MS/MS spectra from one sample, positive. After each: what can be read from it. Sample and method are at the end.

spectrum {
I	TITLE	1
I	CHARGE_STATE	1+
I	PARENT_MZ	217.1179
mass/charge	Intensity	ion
56.050	197	C3H6N+
70.065	677	C4H8N+ pyrrolinium (proline/pyrrolidine immonium)
74.060	2881	C3H8NO+
84.044	144	C4H6NO+
114.055	159	C5H8NO2+ (piece *N1CCCC1C(=O)O)
116.070	10000	C5H10NO2+ (piece *N1CCCC1C(=O)O)
155.082	117	C7H11N2O2+ (C2H6O2 lost)
199.107	800	C9H15N2O3+ (H2O lost)
217.118	3188	precursor
}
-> [M+H]+, C9H16N2O4, C1(C(=O)O)CCCN1C(=O)C(N)C(C)O, H-thr-pro-oh [level 2]. Compound class: Organic acids and derivatives / Carboxylic acids and derivatives. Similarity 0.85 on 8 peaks. RT = 220 s

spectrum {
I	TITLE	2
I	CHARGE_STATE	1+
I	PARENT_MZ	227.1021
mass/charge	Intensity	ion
70.065	2150	C4H8N+ pyrrolinium (proline/pyrrolidine immonium)
84.044	3906	C4H6NO+ (piece *C1CCC(=O)N1)
84.081	2559	C5H10N+
116.070	10000	C5H10NO2+
136.075	400
181.069	340
181.097	1742	C9H13N2O2+ (CH2O2 lost)
209.092	1326	C10H13N2O3+ (H2O lost)
209.128	472
227.102	4705	precursor
}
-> Neutral formula C10H14N2O4 ([M+H]+); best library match PyroGlu-Pro, SMILES O=C1CCC(C(=O)N2CCCC2C(=O)O)N1. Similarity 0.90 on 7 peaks. RT = 275 s

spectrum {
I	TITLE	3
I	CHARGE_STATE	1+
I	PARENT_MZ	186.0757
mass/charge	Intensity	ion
84.044	498	C4H6NO+
96.044	824	C5H6NO+ (C3H6O3 lost)
98.060	828	C5H8NO+ (C3H4O3 lost)
126.055	2917	C6H8NO2+ (C2H4O2 lost)
127.039	500	C6H7O3+ (C2H5NO lost)
138.055	10000	C7H8NO2+ (CH4O2 lost)
144.065	3972	C6H10NO3+ (C2H2O lost)
158.012	538
168.065	1870	C8H10NO3+ (H2O lost)
186.076	2896	precursor
}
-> Composition C8H12NO4+; not identified further. Class: Organooxygen compounds. Estimated probability 1.00. RT = 200 s

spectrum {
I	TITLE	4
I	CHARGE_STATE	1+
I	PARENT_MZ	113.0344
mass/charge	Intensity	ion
57.034	150
67.018	165
70.029	2979	C3H4NO+ (HNCO lost)
71.929	179
71.940	275
95.013	164
95.024	226	C4H3N2O+ (H2O lost)
96.008	1718	C4H2NO2+ (NH3 lost)
96.064	238
113.034	10000	precursor
}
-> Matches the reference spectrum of Uracil. Formula C4H4N2O2, ion [M+H]+, structure O=c1cc[nH]c(=O)[nH]1. Class: Diazines. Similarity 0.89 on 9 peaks. RT = 210 s

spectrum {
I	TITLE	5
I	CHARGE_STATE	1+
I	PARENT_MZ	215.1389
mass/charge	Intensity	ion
72.081	10000	C4H10N+
74.096	255
86.096	446	C5H12N+
127.087	526	C6H11N2O+ (C4H8O2 lost)
152.070	1277	C8H10NO2+ (C2H9NO lost)
173.093	320
187.018	227
198.077	351
205.028	364
215.139	2163	precursor
}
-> Likely formula C10H18N2O3 ([M+H]+, ion C10H19N2O3+). Class: Carboxylic acids and derivatives. Estimated probability 0.92. RT = 247 s.
Chance of each structure for C10H18N2O3 [M+H]+: CC(C(=O)N1CCCC1C(=O)O)N(C)C 9%; 1-[2-(propan-2-ylamino)acetyl]pyrrolidine-2-carboxylic acid, CC(C)NCC(=O)N1CCCC1C(=O)O 8%; other 83%

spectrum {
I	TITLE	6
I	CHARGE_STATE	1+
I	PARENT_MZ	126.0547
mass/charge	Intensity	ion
56.050	10000	C3H6N+ (C3H2O2 lost)
70.065	487	C4H8N+ (C2O2 lost)
80.049	1754	C5H6N+ (CH2O2 lost)
84.044	3953	C4H6NO+ (C2H2O lost)
84.959	811
89.940	508
98.060	1624	C5H8NO+ (CO lost)
107.950	662
108.044	573	C6H6NO+ (H2O lost)
126.055	8262	precursor
}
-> Composition C6H8NO2+; not identified further. Estimated probability 0.95. RT = 208 s

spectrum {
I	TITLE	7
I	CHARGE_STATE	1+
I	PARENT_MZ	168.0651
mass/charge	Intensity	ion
96.044	2014	C5H6NO+ (C3H4O2 lost)
122.027	1838
122.097	784
124.039	3496	C6H6NO2+ (C2H4O lost)
126.055	1006	C6H8NO2+ (C2H2O lost)
127.039	800	C6H7O3+ (C2H3N lost)
138.055	1310	C7H8NO2+ (CH2O lost)
150.018	3027
150.055	635	C8H8NO2+ (H2O lost)
168.066	10000	precursor
}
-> Likely formula C8H9NO3 ([M+H]+, ion C8H10NO3+). Estimated probability 0.92. RT = 171 s

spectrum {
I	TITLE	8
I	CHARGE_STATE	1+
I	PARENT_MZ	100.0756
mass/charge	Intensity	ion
55.055	741	C4H7+ (CH3NO lost)
56.050	1475	C3H6N+ (C2H4O lost)
57.935	526
58.065	571	C3H8N+ (C2H2O lost)
58.998	521
72.044	901	C3H6NO+ (C2H4 lost)
72.081	558	C4H10N+ (CO lost)
77.008	425
82.065	635	C5H8N+ (H2O lost)
100.076	10000	precursor
}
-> Composition C5H10NO+; not identified further. Estimated probability 1.00. RT = 209 s.
Chance of each structure for C5H11NO2 [M+H-H2O]+: 5-aminopentanoate, NCCCCC(=O)O 27%; other 73%

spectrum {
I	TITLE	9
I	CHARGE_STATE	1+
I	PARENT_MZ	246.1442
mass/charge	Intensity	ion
72.081	2279	C4H10N+
83.060	1094	C4H7N2+
84.044	1414	C4H6NO+
118.086	2415	C5H12NO2+
143.118	3079	C7H15N2O+
171.112	1116	C8H15N2O2+ (C2H5NO2 lost)
182.129	754	C9H16N3O+ (CH2O2 + H2O lost)
183.113	5469	C9H15N2O2+ (CH5NO2 lost)
228.134	10000	C10H18N3O3+ (H2O lost)
229.118	5010	C10H17N2O4+ (NH3 lost)
}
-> Likely formula C10H19N3O4 ([M+H]+, ion C10H20N3O4+). Class: Carboxylic acids and derivatives. Estimated probability 0.97. RT = 253 s.
Chance of each structure for C10H19N3O4 [M+H]+: Glutaminyl-Valine, CC(C)C(NC(=O)C(N)CCC(N)=O)C(=O)O 45%; other 55%

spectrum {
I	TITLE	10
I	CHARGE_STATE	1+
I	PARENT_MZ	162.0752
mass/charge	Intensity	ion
55.934	1118
60.045	1008	C2H6NO+
60.081	1328	C3H10N+
98.060	3143	C5H8NO+ (CH2O2 + H2O lost)
103.039	1525	C4H7O3+ (C2H5NO lost)
116.070	6713	C5H10NO2+ (CH2O2 lost)
116.971	996
126.055	7468	C6H8NO2+ (2 H2O lost)
144.065	5814	C6H10NO3+ (H2O lost)
162.076	10000	precursor
}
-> Likely formula C6H11NO4 ([M+H]+, ion C6H12NO4+). Estimated probability 0.70. RT = 180 s

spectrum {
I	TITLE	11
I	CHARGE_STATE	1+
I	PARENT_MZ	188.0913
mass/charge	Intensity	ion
70.065	10000	C4H8N+
71.068	131
72.081	113
95.060	288
116.070	3438	C5H10NO2+ (C3H4O2 lost)
117.074	2151
170.048	118
188.092	4150	precursor
}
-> Likely formula C8H13NO4 ([M+H]+, ion C8H14NO4+). Class: Carboxylic acids and derivatives. Estimated probability 0.94. RT = 194 s.
Chance of each structure for C8H13NO4 [M+H]+: 2-[(2S)-pyrrolidine-2-carbonyl]oxypropanoic acid, CC(OC(=O)C1CCCN1)C(=O)O 10%; other 90%

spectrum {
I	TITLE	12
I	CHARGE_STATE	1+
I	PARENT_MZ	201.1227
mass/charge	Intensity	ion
58.065	844	C3H8N+
69.070	682	C5H9+
70.065	2710	C4H8N+
86.096	10000	C5H12N+
113.071	2646	C5H9N2O+ (C4H8O2 lost)
114.055	3433	C5H8NO2+ (C4H9NO lost)
115.087	1030	C5H11N2O+ (C4H6O2 lost)
116.034	1511	C4H6NO3+ (C5H11N lost)
159.076	4392	C6H11N2O3+ (C3H6 lost)
201.124	777	precursor
}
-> Composition C9H17N2O3+; not identified further. Class: Carboxylic acids and derivatives. Estimated probability 0.94. RT = 233 s

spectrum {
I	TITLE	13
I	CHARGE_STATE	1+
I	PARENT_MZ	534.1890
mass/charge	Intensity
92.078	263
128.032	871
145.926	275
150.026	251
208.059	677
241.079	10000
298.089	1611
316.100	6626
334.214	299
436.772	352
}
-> No confident match or formula. RT = 200 s

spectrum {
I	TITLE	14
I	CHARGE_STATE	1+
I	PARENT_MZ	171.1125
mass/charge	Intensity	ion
55.054	410	C4H7+
70.065	1044	C4H8N+
72.044	1803	C3H6NO+ (C5H9NO lost)
72.081	10000	C4H10N+ (C4H5NO2 lost)
83.085	408	C6H11+ (C2H4N2O2 lost)
89.071	3445	C3H9N2O+ (C5H6O lost)
100.076	370
142.982	470
143.118	2495	C7H15N2O+ (CO lost)
171.113	470	precursor
}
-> Composition C8H15N2O2+; not identified further. Estimated probability 1.00. RT = 172 s

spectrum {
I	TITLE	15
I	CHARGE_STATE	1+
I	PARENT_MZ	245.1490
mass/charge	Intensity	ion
84.081	500	C5H10N+
112.112	6440	C7H14N+
113.021	625
113.034	4780	C4H5N2O2+
116.070	1409	C5H10NO2+
146.081	890	C6H12NO3+ (C5H9NO lost)
199.143	553
227.073	488
227.102	1534
245.149	10000	precursor
}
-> Likely formula C11H20N2O4 ([M+H]+, ion C11H21N2O4+). Class: Carboxylic acids and derivatives. Estimated probability 0.88. RT = 273 s.
Chance of each structure for C11H20N2O4 [M+H]+: 2-(azocane-2-carbonylamino)-3-hydroxypropanoic acid, O=C(O)C(CO)NC(=O)C1CCCCCCN1 14%; other 86%

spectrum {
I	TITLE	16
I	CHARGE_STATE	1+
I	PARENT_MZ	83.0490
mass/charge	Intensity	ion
53.039	238
55.018	305	C3H3O+ (C2H4 lost)
55.055	6904	C4H7+ (CO lost)
56.050	323
64.986	327
71.029	302
80.034	204
83.049	10000	precursor
}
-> Composition C5H7O+; not identified further. Estimated probability 1.00. RT = 270 s

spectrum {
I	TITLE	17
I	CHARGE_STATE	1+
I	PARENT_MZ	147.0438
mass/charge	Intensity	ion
84.044	385
91.054	1443	C7H7+ (C2O2 lost)
103.054	514	C8H7+ (CO2 lost)
119.049	10000	C8H7O+ (CO lost)
128.951	391
130.050	354
147.044	3713	precursor
}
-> Composition C9H7O2+; not identified further. Estimated probability 1.00. RT = 273 s

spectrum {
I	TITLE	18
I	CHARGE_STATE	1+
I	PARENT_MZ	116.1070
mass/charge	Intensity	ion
70.065	10000	C4H8N+ (C2H6O lost)
74.938	278
92.948	188
98.060	156
98.096	262
99.104	602
116.107	1841	precursor
}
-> Composition C6H14NO+; not identified further. Estimated probability 1.00. RT = 243 s

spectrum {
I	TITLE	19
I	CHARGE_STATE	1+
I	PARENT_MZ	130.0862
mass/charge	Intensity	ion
56.050	389
60.045	219
70.942	195
84.044	10000	C4H6NO+ (C2H6O lost)
84.081	3025	C5H10N+ (CH2O2 lost)
97.008	880
102.022	193
107.001	239
120.023	239
130.086	1742	precursor
}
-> Composition C6H12NO2+; not identified further. Estimated probability 1.00. RT = 229 s

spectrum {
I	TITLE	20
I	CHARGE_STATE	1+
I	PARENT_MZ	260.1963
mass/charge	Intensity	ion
84.081	10000	C5H10N+
86.096	188	C5H12N+
101.107	939	C5H13N2+
129.102	3420	C6H13N2O+
130.086	316	C6H12NO2+
147.113	2136	C6H15N2O2+
197.165	163	C11H21N2O+ (CH5NO2 lost)
242.186	243	C12H24N3O2+ (H2O lost)
243.170	2769	C12H23N2O3+ (NH3 lost)
260.196	5928	precursor
}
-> Putatively H-Lys-Leu-OH (C12H25N3O3, [M+H]+): CC(C)CC(NC(=O)C(N)CCCCN)C(=O)O The spectrum does not separate it from Lysyl-Isoleucine (CCC(C)C(NC(=O)C(N)CCCCN)C(=O)O). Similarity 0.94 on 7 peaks. RT = 252 s

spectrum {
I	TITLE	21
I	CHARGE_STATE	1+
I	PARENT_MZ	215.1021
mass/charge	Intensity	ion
72.081	1230	C4H10N+
73.084	220
84.044	1556	C4H6NO+
86.060	2334	C4H8NO+
104.071	224	C4H10NO2+
169.024	308
169.097	616	C8H13N2O2+ (CH2O2 lost)
171.076	1383	C7H11N2O3+ (C2H4O lost)
197.092	2131	C9H13N2O3+ (H2O lost)
215.102	10000	precursor
}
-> Composition C9H15N2O4+; not identified further. Class: Carboxylic acids and derivatives. Estimated probability 1.00. RT = 170 s

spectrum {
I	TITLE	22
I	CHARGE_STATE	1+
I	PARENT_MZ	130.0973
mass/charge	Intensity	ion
56.050	366
60.056	662
70.065	1274	C4H8N+ (CH4N2O lost)
71.049	1074	C4H7O+ (CH5N3 lost)
84.044	10000	C4H6NO+ (CH6N2 lost)
84.081	3506
97.008	691
112.039	680
112.076	287
130.097	1617	precursor
}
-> Composition C5H12N3O+; not identified further. Estimated probability 0.98. RT = 266 s.
Chance of each structure for C5H11N3O [M+H]+: 4-guanidinobutanal, N=C(N)NCCCC=O 24%; 2-hydroxypyrrolidine-1-carboximidamide, N=C(N)N1CCCC1O 4%; other 72%

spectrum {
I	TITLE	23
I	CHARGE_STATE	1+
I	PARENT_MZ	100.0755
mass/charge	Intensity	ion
55.054	766	C4H7+ (CH3NO lost)
56.050	1686	C3H6N+ (C2H4O lost)
58.998	626
70.037	643
72.044	1311	C3H6NO+ (C2H4 lost)
72.081	1026	C4H10N+ (CO lost)
77.008	723
82.065	684	C5H8N+ (H2O lost)
83.049	605	C5H7O+ (NH3 lost)
100.076	10000	precursor
}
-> Composition C5H10NO+; not identified further. Estimated probability 1.00. RT = 185 s

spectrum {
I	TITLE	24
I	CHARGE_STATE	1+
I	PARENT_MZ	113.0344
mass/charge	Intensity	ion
57.034	193
67.018	242
70.029	3098	C3H4NO+ (HNCO lost)
70.065	170
71.940	190
95.013	189
95.024	261	C4H3N2O+ (H2O lost)
96.008	1595	C4H2NO2+ (NH3 lost)
96.064	255
113.034	10000	precursor
}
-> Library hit: Uracil; C4H4N2O2; [M+H]+; O=c1[nH]ccc(=O)[nH]1. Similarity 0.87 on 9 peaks. RT = 231 s

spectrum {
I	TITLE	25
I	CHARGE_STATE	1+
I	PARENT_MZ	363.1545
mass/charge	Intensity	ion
53.064	205
58.072	215
66.982	224
88.964	233
123.044	363
136.076	3782	C8H10NO+
165.055	5757	C9H9O3+
182.081	10000	C9H12NO3+
346.379	299
}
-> Composition C18H23N2O6+; not identified further. Class: Carboxylic acids and derivatives. Estimated probability 1.00. RT = 263 s

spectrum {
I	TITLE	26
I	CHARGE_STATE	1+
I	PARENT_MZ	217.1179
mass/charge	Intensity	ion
56.050	206	C3H6N+
70.065	616	C4H8N+
74.060	3096	C3H8NO+
84.044	110	C4H6NO+
85.029	106
114.055	147	C5H8NO2+
116.070	10000	C5H10NO2+
155.081	156	C7H11N2O2+ (C2H6O2 lost)
199.107	829	C9H15N2O3+ (H2O lost)
217.118	3401	precursor
}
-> Level 3: C9H16N2O4 | [M+H]+ | H-thr-pro-oh or isomer | CC(O)C(N)C(=O)N1CCCC1C(=O)O. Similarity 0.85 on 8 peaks. RT = 268 s

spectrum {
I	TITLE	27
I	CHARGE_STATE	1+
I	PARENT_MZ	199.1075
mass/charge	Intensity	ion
56.050	1365	C3H6N+
70.065	3918	C4H8N+
74.096	2644	C4H12N+
84.044	4390	C4H6NO+
114.055	3220	C5H8NO2+ (C4H7NO lost)
116.070	10000	C5H10NO2+ (C4H5NO lost)
153.102	3062	C8H13N2O+ (CH2O2 lost)
170.976	2163
181.097	1422	C9H13N2O2+ (H2O lost)
199.107	4905	precursor
}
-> Composition C9H15N2O3+; not identified further. Class: Carboxylic acids and derivatives. Estimated probability 1.00. RT = 244 s.
Chance of each structure: NC1(C(=O)N2CCCC2C(=O)O)CC1 as [M+H]+ 5%; CC=C(N)C(=O)N1CCCC1C(=O)O as [M+H]+ (in silico) 4%; H-thr-pro-oh, CC(O)C(N)C(=O)N1CCCC1C(=O)O as [M+H-H2O]+ 3%; other 88%

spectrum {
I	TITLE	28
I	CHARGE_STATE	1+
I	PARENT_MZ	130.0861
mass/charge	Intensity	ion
56.050	433	C3H6N+ (C3H6O2 lost)
70.065	371
84.044	10000	C4H6NO+ (C2H6O lost)
84.081	2675	C5H10N+ (CH2O2 lost)
85.028	277
97.008	575
102.022	234
107.001	272
112.076	252
130.086	1423	precursor
}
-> Composition C6H12NO2+; not identified further. Estimated probability 1.00. RT = 273 s

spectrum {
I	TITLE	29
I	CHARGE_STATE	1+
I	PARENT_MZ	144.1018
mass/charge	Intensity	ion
60.045	1864	C2H6NO+ (C5H8O lost)
70.065	1196	C4H8N+ (C3H6O2 lost)
72.081	751	C4H10N+ (C3H4O2 lost)
84.044	784	C4H6NO+ (C3H8O lost)
85.028	8200	C4H5O2+ (C3H9N lost)
86.096	904	C5H12N+ (C2H2O2 lost)
98.060	1757	C5H8NO+ (C2H6O lost)
98.096	4300	C6H12N+ (CH2O2 lost)
126.055	2035
144.102	10000	precursor
}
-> Composition C7H14NO2+; not identified further. Estimated probability 1.00. RT = 170 s

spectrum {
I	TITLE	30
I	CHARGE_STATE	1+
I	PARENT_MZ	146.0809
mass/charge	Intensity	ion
56.050	10000	C3H6N+ (C3H6O3 lost)
72.081	606	C4H10N+ (C2H2O3 lost)
74.060	3022	C3H8NO+ (C3H4O2 lost)
84.081	519	C5H10N+ (CH2O3 lost)
100.039	4194	C4H6NO2+ (C2H6O lost)
100.047	528
100.076	2388	C5H10NO+ (CH2O2 lost)
102.055	1385	C4H8NO2+ (C2H4O lost)
128.019	572
146.081	2178	precursor
}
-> Composition C6H12NO3+; not identified further. Estimated probability 0.99. RT = 274 s

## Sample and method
Organism: Homo sapiens
Method: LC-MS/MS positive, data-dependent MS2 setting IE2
Material: vaginal fluid
Dataset: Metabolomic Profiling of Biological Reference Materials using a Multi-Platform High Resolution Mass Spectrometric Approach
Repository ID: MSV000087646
